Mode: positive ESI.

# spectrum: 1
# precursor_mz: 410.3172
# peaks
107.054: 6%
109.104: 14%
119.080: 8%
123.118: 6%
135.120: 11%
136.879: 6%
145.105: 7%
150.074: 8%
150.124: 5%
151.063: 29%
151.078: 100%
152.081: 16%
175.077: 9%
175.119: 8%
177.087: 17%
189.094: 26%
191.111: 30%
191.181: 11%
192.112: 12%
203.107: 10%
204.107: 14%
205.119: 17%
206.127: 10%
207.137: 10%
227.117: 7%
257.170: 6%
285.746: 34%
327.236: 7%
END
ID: Unknown. Eluted at 3.5 min. Energy setting: 20.

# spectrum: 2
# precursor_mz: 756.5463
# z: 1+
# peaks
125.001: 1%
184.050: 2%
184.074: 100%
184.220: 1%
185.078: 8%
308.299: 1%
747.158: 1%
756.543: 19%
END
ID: C42H79NO8P+; most likely C42H78NO8P as [M+H]+. No structure assigned. Class: Glycerophospholipids. Confidence 0.98. Eluted at 4.0 min. Energy setting: 20.

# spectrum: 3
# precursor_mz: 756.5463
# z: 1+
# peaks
184.074: 100% (C5H15NO4P+)
185.077: 7%
756.554: 13% (C42H79NO8P+ (precursor))
END
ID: C42H79NO8P+; most likely C42H78NO8P as [M+H]+. No structure assigned. Class: Glycerophospholipids. Confidence 0.98. Eluted at 4.0 min. Energy setting: 20.

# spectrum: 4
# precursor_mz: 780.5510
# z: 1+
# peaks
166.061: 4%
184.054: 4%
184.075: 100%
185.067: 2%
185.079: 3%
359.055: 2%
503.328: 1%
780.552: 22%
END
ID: Fragments are those of a phosphatidylcholine. Mass fits PC 36:5, C44H78NO8P, as [M+H]+. Eluted at 3.9 min. Energy setting: 20.

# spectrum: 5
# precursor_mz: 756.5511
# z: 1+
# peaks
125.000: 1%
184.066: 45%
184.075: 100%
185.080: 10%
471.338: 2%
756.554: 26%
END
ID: Lipid: PC 34:3 (C42H78NO8P, [M+H]+). Eluted at 4.0 min. Energy setting: 20.

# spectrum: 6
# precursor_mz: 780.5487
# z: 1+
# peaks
125.003: 2%
184.021: 2%
184.075: 100% (C12H10NO+)
185.072: 2%
185.084: 4%
780.554: 22% (C44H79NO8P+ (precursor))
END
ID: phosphatidylcholine; PC 36:5; C44H78NO8P; [M+H]+. Eluted at 3.9 min. Energy setting: 20.

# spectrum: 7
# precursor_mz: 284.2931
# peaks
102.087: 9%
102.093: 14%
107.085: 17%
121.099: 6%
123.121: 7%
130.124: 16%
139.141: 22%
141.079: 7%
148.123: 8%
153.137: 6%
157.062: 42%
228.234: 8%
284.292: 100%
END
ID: No confident match or formula. Eluted at 2.9 min. Energy setting: 20.

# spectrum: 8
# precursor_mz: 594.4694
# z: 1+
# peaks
107.092: 10%
109.101: 8% (C8H13+)
111.118: 8% (C8H15+)
121.102: 13% (C9H13+)
123.125: 11%
147.118: 19%
148.120: 6%
149.030: 4%
151.147: 10% (C11H19+)
151.158: 6%
161.139: 7%
175.150: 7%
177.055: 9% (C10H9O3+)
189.159: 5%
189.166: 9%
203.135: 5%
203.191: 5%
229.198: 7%
243.210: 13% (C18H27+)
244.239: 11%
277.271: 6%
285.259: 8% (C21H33+)
315.300: 5%
341.321: 4% (C25H41+)
397.308: 5%
397.341: 7%
397.368: 23% (C25H49O3+)
397.391: 100%
END
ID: The ion is C35H64NO6+. Class: Steroids and steroid derivatives. Confidence 0.97. Eluted at 3.5 min. Energy setting: 20.

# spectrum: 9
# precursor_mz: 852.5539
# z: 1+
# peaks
109.104: 2%
123.117: 1%
175.142: 2%
239.246: 1%
263.239: 3%
372.391: 1%
575.392: 1%
575.503: 100% (C37H67O4+)
576.505: 40%
577.500: 8%
637.858: 1%
END
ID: Fragments are those of a phosphatidylinositol. Mass fits PI 34:2, C43H79O13P, as [M+NH4]+. Eluted at 3.8 min. Energy setting: 20.

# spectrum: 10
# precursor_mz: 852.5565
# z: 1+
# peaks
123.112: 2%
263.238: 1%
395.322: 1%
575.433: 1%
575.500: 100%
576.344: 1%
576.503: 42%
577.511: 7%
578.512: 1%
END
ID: Fragments are those of a phosphatidylinositol. Mass fits PI 34:2, C43H79O13P, as [M+NH4]+. Eluted at 3.8 min. Energy setting: 20.

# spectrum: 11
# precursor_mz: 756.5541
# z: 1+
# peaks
184.075: 100% (C12H10NO+)
185.075: 8%
756.565: 7%
END
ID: C42H79NO8P+; most likely C42H78NO8P as [M+H]+. No structure assigned. Class: Glycerophospholipids. Confidence 0.98. Eluted at 4.0 min. Energy setting: 20.

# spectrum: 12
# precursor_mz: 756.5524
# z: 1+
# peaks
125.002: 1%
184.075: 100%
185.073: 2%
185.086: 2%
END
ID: C42H79NO8P+; most likely C42H78NO8P as [M+H]+. No structure assigned. Confidence 0.98. Eluted at 4.0 min. Energy setting: 20.

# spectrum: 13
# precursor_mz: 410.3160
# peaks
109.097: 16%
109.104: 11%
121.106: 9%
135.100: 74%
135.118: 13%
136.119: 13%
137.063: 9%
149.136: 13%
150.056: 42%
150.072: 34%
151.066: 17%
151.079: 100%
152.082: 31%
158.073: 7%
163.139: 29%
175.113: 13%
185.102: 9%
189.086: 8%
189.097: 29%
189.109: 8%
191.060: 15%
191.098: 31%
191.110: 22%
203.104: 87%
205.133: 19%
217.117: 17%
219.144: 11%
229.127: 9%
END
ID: Not annotated. Eluted at 3.6 min. Energy setting: 20.

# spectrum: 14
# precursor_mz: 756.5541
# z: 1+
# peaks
184.075: 100% (C12H10NO+)
185.072: 3%
185.079: 4%
696.151: 2%
756.543: 20%
END
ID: C42H79NO8P+; most likely C42H78NO8P as [M+H]+. No structure assigned. Confidence 0.93. Eluted at 4.0 min. Energy setting: 20.

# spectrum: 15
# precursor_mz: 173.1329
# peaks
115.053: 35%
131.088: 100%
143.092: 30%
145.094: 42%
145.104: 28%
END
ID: Not annotated. Eluted at 2.8 min. Energy setting: 20.

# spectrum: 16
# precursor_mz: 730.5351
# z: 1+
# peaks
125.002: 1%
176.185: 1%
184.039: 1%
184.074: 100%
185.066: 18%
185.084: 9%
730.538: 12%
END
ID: Lipid: PC 32:2 (C40H76NO8P, [M+H]+). Eluted at 3.9 min. Energy setting: 20.

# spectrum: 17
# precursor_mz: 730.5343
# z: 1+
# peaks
125.000: 1%
125.007: 1%
166.072: 1%
184.051: 3%
184.075: 100% (C12H10NO+)
184.139: 2%
184.218: 2%
185.079: 8%
186.077: 1%
534.530: 1%
730.529: 30%
END
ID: [M+H]+ of PC 32:2, C40H76NO8P (rule-based lipid annotation). Only the total of carbons and double bonds is known. Eluted at 3.9 min. Energy setting: 20.

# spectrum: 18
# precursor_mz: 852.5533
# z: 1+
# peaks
123.117: 2%
137.135: 2%
263.238: 2%
315.181: 4% (C16H27O6+)
319.275: 1%
331.109: 1%
575.446: 5% (C32H64O6P+)
575.504: 100% (C37H67O4+)
576.504: 47%
576.640: 2%
577.282: 1%
577.512: 6%
583.230: 2%
END
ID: Fragments are those of a phosphatidylinositol. Mass fits PI 34:2, C43H79O13P, as [M+NH4]+. Sum composition; the individual chains are not resolved. Eluted at 3.8 min. Energy setting: 20.

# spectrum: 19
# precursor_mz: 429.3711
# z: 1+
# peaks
104.062: 6%
107.051: 6%
107.088: 7%
109.104: 8%
132.092: 5%
149.096: 8% (C10H13O+)
157.097: 5%
159.109: 8%
161.092: 7%
163.108: 22%
165.090: 100% (C10H13O2+)
166.092: 5%
173.128: 9%
175.120: 5%
177.094: 31%
179.114: 7%
185.116: 16%
186.124: 10%
188.111: 8%
204.115: 6%
205.136: 8%
233.160: 9%
241.079: 6%
244.182: 6%
246.104: 8%
345.293: 10%
384.387: 6%
429.377: 14% (C29H49O2+ (precursor))
END
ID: The ion is C29H49O2+. Confidence 0.94. Eluted at 3.9 min. Energy setting: 20.

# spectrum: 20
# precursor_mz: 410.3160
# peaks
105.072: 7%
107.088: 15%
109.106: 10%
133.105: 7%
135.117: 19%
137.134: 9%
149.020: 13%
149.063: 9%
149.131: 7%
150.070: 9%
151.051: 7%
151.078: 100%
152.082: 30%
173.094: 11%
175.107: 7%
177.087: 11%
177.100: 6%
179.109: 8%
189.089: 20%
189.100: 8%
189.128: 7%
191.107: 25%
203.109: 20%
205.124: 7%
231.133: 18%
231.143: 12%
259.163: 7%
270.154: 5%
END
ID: No confident match or formula. Eluted at 3.6 min. Energy setting: 20.

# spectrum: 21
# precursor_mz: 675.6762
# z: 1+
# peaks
109.101: 4%
111.116: 7% (C8H15+)
114.096: 4%
123.121: 2%
125.097: 2%
125.131: 3%
128.107: 4%
129.116: 2%
135.118: 4%
139.114: 6%
149.134: 6% (C11H17+)
163.147: 3%
163.155: 2%
191.178: 2%
209.186: 2%
254.247: 1%
303.293: 8%
303.307: 14% (C22H39+)
304.311: 5%
321.295: 4%
321.319: 15%
322.319: 5%
338.292: 5%
338.341: 100% (C22H44NO+)
339.337: 10% (C21H43N2O+)
339.351: 16%
340.335: 2%
340.350: 2%
END
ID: The ion is C44H87N2O2+. Class: Fatty Acyls. Confidence 0.99. Eluted at 3.4 min. Energy setting: 20.

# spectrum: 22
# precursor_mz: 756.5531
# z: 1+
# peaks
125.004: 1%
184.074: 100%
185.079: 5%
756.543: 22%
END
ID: C42H79NO8P+; most likely C42H78NO8P as [M+H]+. No structure assigned. Confidence 0.98. Eluted at 4.0 min. Energy setting: 20.

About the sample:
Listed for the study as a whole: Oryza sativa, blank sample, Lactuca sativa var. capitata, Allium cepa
Mass spectrometer: Waters Xevo G2 Q-Tof
Sample: strain: W1185; organism: Oryza glumipatula; biomaterial provider: National BioResource Project
Project: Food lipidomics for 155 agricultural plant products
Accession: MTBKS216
